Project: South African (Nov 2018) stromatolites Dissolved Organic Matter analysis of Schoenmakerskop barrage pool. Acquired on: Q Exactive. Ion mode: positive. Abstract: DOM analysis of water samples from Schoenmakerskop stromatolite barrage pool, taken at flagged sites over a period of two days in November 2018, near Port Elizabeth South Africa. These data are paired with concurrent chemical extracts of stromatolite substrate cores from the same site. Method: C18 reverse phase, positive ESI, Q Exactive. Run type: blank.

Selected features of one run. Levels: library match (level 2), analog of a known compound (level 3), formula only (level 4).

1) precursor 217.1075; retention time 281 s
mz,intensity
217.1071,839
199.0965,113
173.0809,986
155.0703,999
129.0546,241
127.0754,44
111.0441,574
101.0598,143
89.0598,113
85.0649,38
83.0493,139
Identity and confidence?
Ion formula C10H17O5+; adduct and structure open.
Peak formulas, by exact mass: 217.1071 = C10H17O5+ (precursor) | 199.0965 = C10H15O4+ loss of H2O | 173.0809 = C8H13O4+ loss of C2H4O | 155.0703 = C8H11O3+ loss of C2H6O2 | 129.0546 = C6H9O3+ loss of C4H8O2 | 127.0754 = C7H11O2+ loss of C3H6O3 | 111.0441 = C6H7O2+ loss of C4H10O3 | 101.0598 = C5H9O2+ loss of C5H8O3 | 89.0598 = C4H9O2+ loss of C6H8O3 | 83.0493 = C5H7O+ loss of C5H10O4

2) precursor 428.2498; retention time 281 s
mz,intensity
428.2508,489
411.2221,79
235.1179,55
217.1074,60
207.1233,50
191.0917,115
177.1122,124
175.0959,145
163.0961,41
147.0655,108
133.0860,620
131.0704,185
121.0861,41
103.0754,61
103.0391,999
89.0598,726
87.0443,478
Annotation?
C18H38NO10+; most likely C18H34O10 as [M+NH4]+. No structure assigned.
Peak formulas, by exact mass: 428.2508 = C18H38NO10+ (precursor) | 411.2221 = C18H35O10+ loss of NH3 | 235.1179 = C10H19O6+ loss of C8H19NO4 | 217.1074 = C10H17O5+ | 207.1233 = C9H19O5+ | 191.0917 = C8H15O5+ | 177.1122 = C8H17O4+ | 175.0959 = C8H15O4+ | 163.0961 = C7H15O4+ | 147.0655 = C6H11O4+ | 133.0860 = C6H13O3+ | 131.0704 = C6H11O3+ | 121.0861 = C5H13O3+ | 103.0754 = C5H11O2+ | 103.0391 = C4H7O3+ | 89.0598 = C4H9O2+ | 87.0443 = C4H7O2+
Possible structures for C18H34O10 [M+NH4]+ (probability): 0.19 O=C1COCCOCCOCCOCCOCCOCCOCCOCCO1 (in silico) | 0.81 something else

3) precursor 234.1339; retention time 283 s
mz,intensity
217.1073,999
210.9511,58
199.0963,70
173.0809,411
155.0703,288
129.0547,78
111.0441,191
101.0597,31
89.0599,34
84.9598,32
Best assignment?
Ion formula C10H20NO5+; adduct and structure open.
Peak formulas, by exact mass: 217.1073 = C10H17O5+ loss of NH3 | 199.0963 = C10H15O4+ loss of H2O + NH3 | 173.0809 = C8H13O4+ loss of C2H7NO | 155.0703 = C8H11O3+ loss of C2H9NO2 | 129.0547 = C6H9O3+ loss of C4H11NO2 | 111.0441 = C6H7O2+ loss of C4H13NO3

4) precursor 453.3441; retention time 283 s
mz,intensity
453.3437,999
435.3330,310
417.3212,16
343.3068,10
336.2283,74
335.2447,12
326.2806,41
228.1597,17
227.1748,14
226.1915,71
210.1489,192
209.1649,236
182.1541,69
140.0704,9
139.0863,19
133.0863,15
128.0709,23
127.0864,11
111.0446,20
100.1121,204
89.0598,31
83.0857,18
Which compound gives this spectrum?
Ion formula C24H45N4O4+; adduct and structure open. Class: Lactams.
Peak formulas, by exact mass: 453.3437 = C24H45N4O4+ (precursor) | 435.3330 = C24H43N4O3+ loss of H2O | 417.3212 = C24H41N4O2+ loss of 2 H2O | 336.2283 = C18H30N3O3+ loss of C6H15NO | 326.2806 = C18H36N3O2+ loss of C6H9NO2 | 228.1597 = C12H22NO3+ | 227.1748 = C12H23N2O2+ | 226.1915 = C12H24N3O+ | 210.1489 = C12H20NO2+ | 209.1649 = C12H21N2O+ | 182.1541 = C11H20NO+ | 139.0863 = C7H11N2O+ | 128.0709 = C6H10NO2+ | 111.0446 = C6H7O2+ | 100.1121 = C6H14N+ | 83.0857 = C6H11+

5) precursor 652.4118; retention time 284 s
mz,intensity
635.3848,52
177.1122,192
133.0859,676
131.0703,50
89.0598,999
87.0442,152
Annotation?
Formula C28H58O15, ion [M+NH4]+. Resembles HO-PEG14-OH (OCCOCCOCCOCCOCCOCCOCCOCCOCCOCCOCCOCCOCCOCCO) but not peak for peak; possibly an isomer.
Peak formulas, by exact mass: 635.3848 = C28H59O15+ loss of NH3 | 177.1122 = C8H17O4+ | 133.0859 = C6H13O3+ | 131.0703 = C6H11O3+ | 89.0598 = C4H9O2+ | 87.0442 = C4H7O2+

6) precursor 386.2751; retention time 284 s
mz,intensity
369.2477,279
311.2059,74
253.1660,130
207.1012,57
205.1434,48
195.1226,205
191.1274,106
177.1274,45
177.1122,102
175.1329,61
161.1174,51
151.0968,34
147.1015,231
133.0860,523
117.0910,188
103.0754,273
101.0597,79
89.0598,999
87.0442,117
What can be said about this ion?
C17H40NO8+; most likely C17H36O8 as [M+NH4]+. No structure assigned. Class: Organooxygen compounds.
Peak formulas, by exact mass: 369.2477 = C17H37O8+ loss of NH3 | 311.2059 = C14H31O7+ loss of C3H9NO | 207.1012 = C12H15O3+ loss of C5H25NO5 | 205.1434 = C10H21O4+ loss of C7H19NO4 | 195.1226 = C8H19O5+ loss of C9H21NO3 | 191.1274 = C9H19O4+ loss of C8H21NO4 | 177.1274 = C12H17O+ | 177.1122 = C8H17O4+ | 175.1329 = C9H19O3+ | 161.1174 = C8H17O3+ | 147.1015 = C7H15O3+ | 133.0860 = C6H13O3+ | 117.0910 = C6H13O2+ | 103.0754 = C5H11O2+ | 101.0597 = C5H9O2+ | 89.0598 = C4H9O2+ | 87.0442 = C4H7O2+

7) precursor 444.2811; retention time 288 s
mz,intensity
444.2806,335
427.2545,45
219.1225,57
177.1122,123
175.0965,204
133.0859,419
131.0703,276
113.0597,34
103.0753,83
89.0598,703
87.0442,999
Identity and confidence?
C19H42NO10+; most likely C19H38O10 as [M+NH4]+. No structure assigned.
Peak formulas, by exact mass: 444.2806 = C19H42NO10+ (precursor) | 427.2545 = C19H39O10+ loss of NH3 | 219.1225 = C10H19O5+ | 177.1122 = C8H17O4+ | 175.0965 = C8H15O4+ | 133.0859 = C6H13O3+ | 131.0703 = C6H11O3+ | 103.0753 = C5H11O2+ | 89.0598 = C4H9O2+ | 87.0442 = C4H7O2+
Possible structures for C19H38O10 [M+NH4]+ (probability): 0.14 COCCOCCOCCOCCOCCOCCOCCOCCC(=O)OC | 0.05 OCCOCCOCCOCCOCCOCCOCCOCCOCC1CO1 | 0.81 something else

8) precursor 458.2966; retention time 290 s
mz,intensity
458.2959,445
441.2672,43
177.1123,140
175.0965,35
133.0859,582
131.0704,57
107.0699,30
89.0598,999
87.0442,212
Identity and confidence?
C20H44NO10+; most likely C20H40O10 as [M+NH4]+. No structure assigned. Class: Organooxygen compounds.
Peak formulas, by exact mass: 458.2959 = C20H44NO10+ (precursor) | 177.1123 = C8H17O4+ | 133.0859 = C6H13O3+ | 131.0704 = C6H11O3+ | 89.0598 = C4H9O2+ | 87.0442 = C4H7O2+
Possible structures (probability): 0.15 1,4,7,10,13,16,19,22,25,28-decaoxacyclotriacontane, C1COCCOCCOCCOCCOCCOCCOCCOCCOCCO1 as [M+NH4]+ | 0.11 NCCOCCOCCOCCOCCOCCOCCOCCOCCOCCO as [M+H]+ | 0.08 C=COCCOCCOCCOCCOCCOCCOCCOCCOCCO as [M+NH4]+ (in silico) | 0.66 something else

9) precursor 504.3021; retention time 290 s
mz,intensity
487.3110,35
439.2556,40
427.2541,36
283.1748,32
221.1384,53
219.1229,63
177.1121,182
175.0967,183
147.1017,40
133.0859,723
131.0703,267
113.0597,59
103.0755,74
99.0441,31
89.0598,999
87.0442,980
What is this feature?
C21H46NO12+; most likely C21H42O12 as [M+NH4]+. No structure assigned.
Peak formulas, by exact mass: 221.1384 = C10H21O5+ | 219.1229 = C10H19O5+ | 177.1121 = C8H17O4+ | 175.0967 = C8H15O4+ | 133.0859 = C6H13O3+ | 131.0703 = C6H11O3+ | 113.0597 = C6H9O2+ | 103.0755 = C5H11O2+ | 89.0598 = C4H9O2+ | 87.0442 = C4H7O2+
Possible structures for C21H42O12 [M+NH4]+ (probability): 0.13 O=C(O)CCOCCOCCOCCOCCOCCOCCOCCOCCOCCO | 0.12 COC(=O)COCCOCCOCCOCCOCCOCCOCCOCCOCCO | 0.75 something else

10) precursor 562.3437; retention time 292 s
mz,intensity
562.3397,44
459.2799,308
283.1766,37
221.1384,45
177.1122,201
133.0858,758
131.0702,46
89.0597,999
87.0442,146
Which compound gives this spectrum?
C24H52NO13+; most likely C24H48O13 as [M+NH4]+. No structure assigned.
Peak formulas, by exact mass: 562.3397 = C24H52NO13+ (precursor) | 459.2799 = C20H43O11+ loss of C4H9NO2 | 221.1384 = C10H21O5+ | 177.1122 = C8H17O4+ | 133.0858 = C6H13O3+ | 131.0702 = C6H11O3+ | 89.0597 = C4H9O2+ | 87.0442 = C4H7O2+
Possible structures for C24H48O13 [M+NH4]+ (probability): 0.40 COC(=O)CCOCCOCCOCCOCCOCCOCCOCCOCCOCCOCCO | 0.04 O=C(O)CCCOCCOCCOCCOCCOCCOCCOCCOCCOCCOCCO (in silico) | 0.56 something else

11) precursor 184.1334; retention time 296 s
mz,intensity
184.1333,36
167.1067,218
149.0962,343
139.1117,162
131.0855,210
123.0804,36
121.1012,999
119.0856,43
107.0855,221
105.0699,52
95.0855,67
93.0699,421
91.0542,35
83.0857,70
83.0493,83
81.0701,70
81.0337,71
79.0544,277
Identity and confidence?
Ion formula C10H18NO2+; adduct and structure open.
Peak formulas, by exact mass: 184.1333 = C10H18NO2+ (precursor) | 167.1067 = C10H15O2+ loss of NH3 | 149.0962 = C10H13O+ loss of H2O + NH3 | 139.1117 = C9H15O+ loss of CH3NO | 131.0855 = C10H11+ loss of 2 H2O + NH3 | 121.1012 = C9H13+ loss of CH5NO2 | 119.0856 = C9H11+ loss of CH7NO2 | 107.0855 = C8H11+ loss of C2H7NO2 | 105.0699 = C8H9+ loss of C2H9NO2 | 95.0855 = C7H11+ loss of C3H7NO2 | 93.0699 = C7H9+ loss of C3H9NO2 | 83.0857 = C6H11+ loss of C4H7NO2 | 83.0493 = C5H7O+ loss of C5H11NO | 81.0701 = C6H9+ loss of C4H9NO2 | 81.0337 = C5H5O+ loss of C5H13NO | 79.0544 = C6H7+ loss of C4H11NO2

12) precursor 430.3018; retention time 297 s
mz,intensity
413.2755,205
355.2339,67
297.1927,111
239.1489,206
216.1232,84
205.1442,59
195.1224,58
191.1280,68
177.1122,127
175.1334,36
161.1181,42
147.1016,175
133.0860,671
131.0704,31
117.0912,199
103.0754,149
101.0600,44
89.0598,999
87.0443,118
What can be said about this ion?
C19H44NO9+; most likely C19H40O9 as [M+NH4]+. No structure assigned. Class: Organooxygen compounds.
Peak formulas, by exact mass: 413.2755 = C19H41O9+ loss of NH3 | 297.1927 = C16H27NO4+• | 239.1489 = C10H23O6+ loss of C9H21NO3 | 216.1232 = C10H18NO4+ | 205.1442 = C10H21O4+ | 195.1224 = C8H19O5+ | 191.1280 = C9H19O4+ | 177.1122 = C8H17O4+ | 161.1181 = C8H17O3+ | 147.1016 = C7H15O3+ | 133.0860 = C6H13O3+ | 117.0912 = C6H13O2+ | 103.0754 = C5H11O2+ | 101.0600 = C5H9O2+ | 89.0598 = C4H9O2+ | 87.0443 = C4H7O2+

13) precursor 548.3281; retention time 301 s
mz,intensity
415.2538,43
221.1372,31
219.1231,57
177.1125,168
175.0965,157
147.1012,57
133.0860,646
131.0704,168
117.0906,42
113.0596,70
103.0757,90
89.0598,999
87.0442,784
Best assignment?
C23H50NO13+; most likely C23H46O13 as [M+NH4]+. No structure assigned.
Peak formulas, by exact mass: 415.2538 = C18H39O10+ loss of C5H11NO3 | 219.1231 = C10H19O5+ | 177.1125 = C8H17O4+ | 175.0965 = C8H15O4+ | 147.1012 = C7H15O3+ | 133.0860 = C6H13O3+ | 131.0704 = C6H11O3+ | 117.0906 = C6H13O2+ | 113.0596 = C6H9O2+ | 103.0757 = C5H11O2+ | 89.0598 = C4H9O2+ | 87.0442 = C4H7O2+
Possible structures for C23H46O13 [M+NH4]+ (probability): 0.27 COC(=O)COCCOCCOCCOCCOCCOCCOCCOCCOCCOCCO | 0.20 O=C(O)CCOCCOCCOCCOCCOCCOCCOCCOCCOCCOCCO | 0.53 something else

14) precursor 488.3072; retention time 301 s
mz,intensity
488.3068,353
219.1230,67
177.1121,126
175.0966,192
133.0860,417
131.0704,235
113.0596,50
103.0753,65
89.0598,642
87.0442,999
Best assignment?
C21H46NO11+; most likely C21H42O11 as [M+NH4]+. No structure assigned.
Peak formulas, by exact mass: 488.3068 = C21H46NO11+ (precursor) | 219.1230 = C10H19O5+ | 177.1121 = C8H17O4+ | 175.0966 = C8H15O4+ | 133.0860 = C6H13O3+ | 131.0704 = C6H11O3+ | 113.0596 = C6H9O2+ | 103.0753 = C5H11O2+ | 89.0598 = C4H9O2+ | 87.0442 = C4H7O2+
Possible structures (probability): 0.12 OCCOCCOCCOCCOCCOCCOCCOCCOCCOCC1CO1 as [M+NH4]+ | 0.09 COCCOCCOCCOCCOCCOCCOCCOCCOCCC(=O)OC as [M+NH4]+ | 0.05 NCOCCOCCOCCOCCOCCOCCOCCOCCOCCOCCO as [M+H]+ | 0.74 something else

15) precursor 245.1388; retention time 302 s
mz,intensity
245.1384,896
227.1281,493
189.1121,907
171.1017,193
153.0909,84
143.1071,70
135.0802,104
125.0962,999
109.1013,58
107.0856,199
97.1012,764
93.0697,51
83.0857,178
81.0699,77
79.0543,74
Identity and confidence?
Ion formula C12H21O5+; adduct and structure open.
Peak formulas, by exact mass: 245.1384 = C12H21O5+ (precursor) | 227.1281 = C12H19O4+ loss of H2O | 189.1121 = C9H17O4+ loss of C3H4O | 171.1017 = C9H15O3+ loss of C3H6O2 | 153.0909 = C9H13O2+ loss of C3H8O3 | 143.1071 = C8H15O2+ loss of C4H6O3 | 135.0802 = C9H11O+ loss of C3H10O4 | 125.0962 = C8H13O+ loss of C4H8O4 | 109.1013 = C8H13+ loss of C4H8O5 | 107.0856 = C8H11+ loss of C4H10O5 | 97.1012 = C7H13+ loss of C5H8O5 | 93.0697 = C7H9+ loss of C5H12O5 | 83.0857 = C6H11+ loss of C6H10O5 | 81.0699 = C6H9+ loss of C6H12O5 | 79.0543 = C6H7+ loss of C6H14O5

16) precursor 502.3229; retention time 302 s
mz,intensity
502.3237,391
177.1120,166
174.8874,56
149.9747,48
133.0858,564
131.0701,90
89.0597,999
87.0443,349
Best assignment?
Ion formula C22H48NO11+; adduct and structure open.
Peak formulas, by exact mass: 502.3237 = C22H48NO11+ (precursor) | 177.1120 = C8H17O4+ | 133.0858 = C6H13O3+ | 131.0701 = C6H11O3+ | 89.0597 = C4H9O2+ | 87.0443 = C4H7O2+
Possible structures (probability): 0.14 NCCOCCOCCOCCOCCOCCOCCOCCOCCOCCOCCO as [M+H]+ | 0.14 C=COCCOCCOCCOCCOCCOCCOCCOCCOCCOCCO as [M+NH4]+ | 0.06 1,4,7,10,13,16,19,22,25,28,31-undecaoxacyclotritriacontane, C1COCCOCCOCCOCCOCCOCCOCCOCCOCCOCCO1 as [M+NH4]+ | 0.03 CC(C)(C)OC(=O)COCCOCCOCCOCCOCCOCCOCCOCCO as [M+NH4]+ | 0.63 something else

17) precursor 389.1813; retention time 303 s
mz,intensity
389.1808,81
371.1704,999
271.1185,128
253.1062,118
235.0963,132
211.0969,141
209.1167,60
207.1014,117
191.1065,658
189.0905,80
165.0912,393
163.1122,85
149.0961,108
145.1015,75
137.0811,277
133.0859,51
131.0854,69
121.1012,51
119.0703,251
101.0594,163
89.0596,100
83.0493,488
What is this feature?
Tentative composition C18H29O9+.
Peak formulas, by exact mass: 389.1808 = C18H29O9+ (precursor) | 371.1704 = C18H27O8+ loss of H2O | 271.1185 = C13H19O6+ loss of C5H10O3 | 253.1062 = C13H17O5+ loss of C5H12O4 | 211.0969 = C11H15O4+ loss of C7H14O5 | 209.1167 = C12H17O3+ loss of C6H12O6 | 207.1014 = C12H15O3+ loss of C6H14O6 | 191.1065 = C12H15O2+ loss of C6H14O7 | 189.0905 = C12H13O2+ | 165.0912 = C10H13O2+ | 163.1122 = C11H15O+ | 149.0961 = C10H13O+ | 145.1015 = C11H13+ | 137.0811 = C5H13O4+ | 133.0859 = C6H13O3+ | 131.0854 = C10H11+ | 121.1012 = C9H13+ | 119.0703 = C5H11O3+ | 101.0594 = C5H9O2+ | 89.0596 = C4H9O2+ | 83.0493 = C5H7O+

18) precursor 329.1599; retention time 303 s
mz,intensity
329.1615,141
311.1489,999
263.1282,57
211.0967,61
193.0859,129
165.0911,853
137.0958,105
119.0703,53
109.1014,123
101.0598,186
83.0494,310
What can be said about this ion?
C16H25O7+; most likely C16H24O7 as [M+H]+. No structure assigned.
Peak formulas, by exact mass: 329.1615 = C16H25O7+ (precursor) | 311.1489 = C16H23O6+ loss of H2O | 263.1282 = C15H19O4+ loss of CH6O3 | 211.0967 = C11H15O4+ loss of C5H10O3 | 193.0859 = C11H13O3+ loss of C5H12O4 | 165.0911 = C10H13O2+ loss of C6H12O5 | 137.0958 = C9H13O+ loss of C7H12O6 | 119.0703 = C5H11O3+ | 109.1014 = C8H13+ | 101.0598 = C5H9O2+ | 83.0494 = C5H7O+

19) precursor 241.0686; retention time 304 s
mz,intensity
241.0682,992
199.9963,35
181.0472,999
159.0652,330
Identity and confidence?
C9H14O6, seen as [M+Na]+; assigned to triacetin, CC(=O)OCC(COC(C)=O)OC(C)=O. Class: Glycerolipids.
Peak formulas, by exact mass: 241.0682 = C9H14NaO6+ (precursor) | 181.0472 = C7H10NaO4+ loss of C2H4O2 | 159.0652 = C7H11O4+ loss of C2H3NaO2
Possible structures for C9H14O6 [M+Na]+ (probability): 0.90 triacetin, CC(=O)OCC(COC(C)=O)OC(C)=O | 0.10 something else

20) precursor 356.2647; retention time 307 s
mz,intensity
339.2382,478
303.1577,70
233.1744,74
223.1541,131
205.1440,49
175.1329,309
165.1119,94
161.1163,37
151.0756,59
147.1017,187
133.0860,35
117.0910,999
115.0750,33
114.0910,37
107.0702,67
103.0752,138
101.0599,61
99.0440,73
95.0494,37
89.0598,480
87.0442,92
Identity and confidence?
C16H38NO7+; most likely C16H34O7 as [M+NH4]+. No structure assigned. Class: Organooxygen compounds.
Peak formulas, by exact mass: 339.2382 = C16H35O7+ loss of NH3 | 223.1541 = C10H23O5+ loss of C6H15NO2 | 175.1329 = C9H19O3+ loss of C7H19NO4 | 165.1119 = C7H17O4+ loss of C9H21NO3 | 151.0756 = C9H11O2+ | 147.1017 = C7H15O3+ | 117.0910 = C6H13O2+ | 107.0702 = C4H11O3+ | 103.0752 = C5H11O2+ | 101.0599 = C5H9O2+ | 99.0440 = C5H7O2+ | 89.0598 = C4H9O2+ | 87.0442 = C4H7O2+
Possible structures for C16H34O7 [M+NH4]+ (probability): 0.14 CC(CO)OCC(C)OCC(C)OCC(C)OCCOCCO (in silico) | 0.11 CC(O)COC(C)COC(C)COC(C)COCCOCCO | 0.03 OCCCOCCCOCCCOCCCOCCOCCO (in silico) | 0.72 something else

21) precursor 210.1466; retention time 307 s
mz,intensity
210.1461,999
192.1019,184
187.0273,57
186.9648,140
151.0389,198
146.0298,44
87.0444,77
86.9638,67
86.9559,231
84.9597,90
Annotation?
No confident match or formula.

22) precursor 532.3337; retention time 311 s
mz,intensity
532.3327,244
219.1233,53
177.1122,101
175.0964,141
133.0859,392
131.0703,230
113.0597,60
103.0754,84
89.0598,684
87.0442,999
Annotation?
C23H50NO12+; most likely C23H46O12 as [M+NH4]+. No structure assigned.
Peak formulas, by exact mass: 532.3327 = C23H50NO12+ (precursor) | 219.1233 = C10H19O5+ | 177.1122 = C8H17O4+ | 175.0964 = C8H15O4+ | 133.0859 = C6H13O3+ | 131.0703 = C6H11O3+ | 113.0597 = C6H9O2+ | 103.0754 = C5H11O2+ | 89.0598 = C4H9O2+ | 87.0442 = C4H7O2+
Possible structures for C23H46O12 [M+NH4]+ (probability): 0.13 CCOC(=O)CCOCCOCCOCCOCCOCCOCCOCCOCCOCCO | 0.09 OCCOCCOCCOCCOCCOCCOCCOCCOCCOCCOCC1CO1 | 0.04 COCCOCCOCCOCCOCCOCCOCCOCCOCCOCCC(=O)OC | 0.74 something else

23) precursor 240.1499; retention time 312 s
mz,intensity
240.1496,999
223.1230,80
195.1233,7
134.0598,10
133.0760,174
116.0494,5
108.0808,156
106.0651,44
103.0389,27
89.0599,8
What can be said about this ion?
C15H17N3, seen as [M+H]+. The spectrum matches Ditolylguanidine, Cc1ccccc1NC(=N)Nc1ccccc1C (MSI level 2). Class: Benzenoids > Benzene and substituted derivatives.
Peak formulas, by exact mass: 240.1496 = C15H18N3+ (precursor) | 223.1230 = C15H15N2+ loss of NH3 | 133.0760 = C8H9N2+ loss of C7H9N | 116.0494 = C8H6N+ loss of C7H12N2 | 108.0808 = C7H10N+ loss of C8H8N2 | 106.0651 = C7H8N+ loss of C8H10N2

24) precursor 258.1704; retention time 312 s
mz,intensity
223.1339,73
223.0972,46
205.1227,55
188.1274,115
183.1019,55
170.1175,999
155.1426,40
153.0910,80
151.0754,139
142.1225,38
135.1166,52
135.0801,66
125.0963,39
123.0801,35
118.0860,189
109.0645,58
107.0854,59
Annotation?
Ion formula C13H24NO4+; adduct and structure open.
Peak formulas, by exact mass: 223.1339 = C13H19O3+ loss of H2O + NH3 | 205.1227 = C13H17O2+ loss of 2 H2O + NH3 | 188.1274 = C9H18NO3+ loss of C4H6O | 183.1019 = C10H15O3+ loss of C3H9NO | 170.1175 = C9H16NO2+ loss of C4H8O2 | 153.0910 = C9H13O2+ loss of C4H11NO2 | 135.1166 = C10H15+ loss of C3H9NO4 | 135.0801 = C9H11O+ loss of C4H13NO3 | 109.0645 = C7H9O+ loss of C6H15NO3 | 107.0854 = C8H11+ loss of C5H13NO4

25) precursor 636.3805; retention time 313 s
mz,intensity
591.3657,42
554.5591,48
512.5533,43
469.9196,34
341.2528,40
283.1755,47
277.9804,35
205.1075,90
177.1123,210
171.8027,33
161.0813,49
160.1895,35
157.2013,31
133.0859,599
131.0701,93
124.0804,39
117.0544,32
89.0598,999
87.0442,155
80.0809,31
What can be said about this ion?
C27H58NO15+; most likely C27H54O15 as [M+NH4]+. No structure assigned. Class: Carboxylic acids and derivatives.
Peak formulas, by exact mass: 283.1755 = C12H27O7+ | 205.1075 = C9H17O5+ | 177.1123 = C8H17O4+ | 161.0813 = C7H13O4+ | 133.0859 = C6H13O3+ | 131.0701 = C6H11O3+ | 89.0598 = C4H9O2+ | 87.0442 = C4H7O2+
Possible structures for C27H54O15 [M+NH4]+ (probability): 0.18 O=C(O)CCOCCOCCOCCOCCOCCOCCOCCOCCOCCOCCOCCOCCO | 0.13 COC(=O)COCCOCCOCCOCCOCCOCCOCCOCCOCCOCCOCCOCCO | 0.05 O=COCCOCCOCCOCCOCCOCCOCCOCCOCCOCCOCCOCCOCCO (in silico) | 0.64 something else
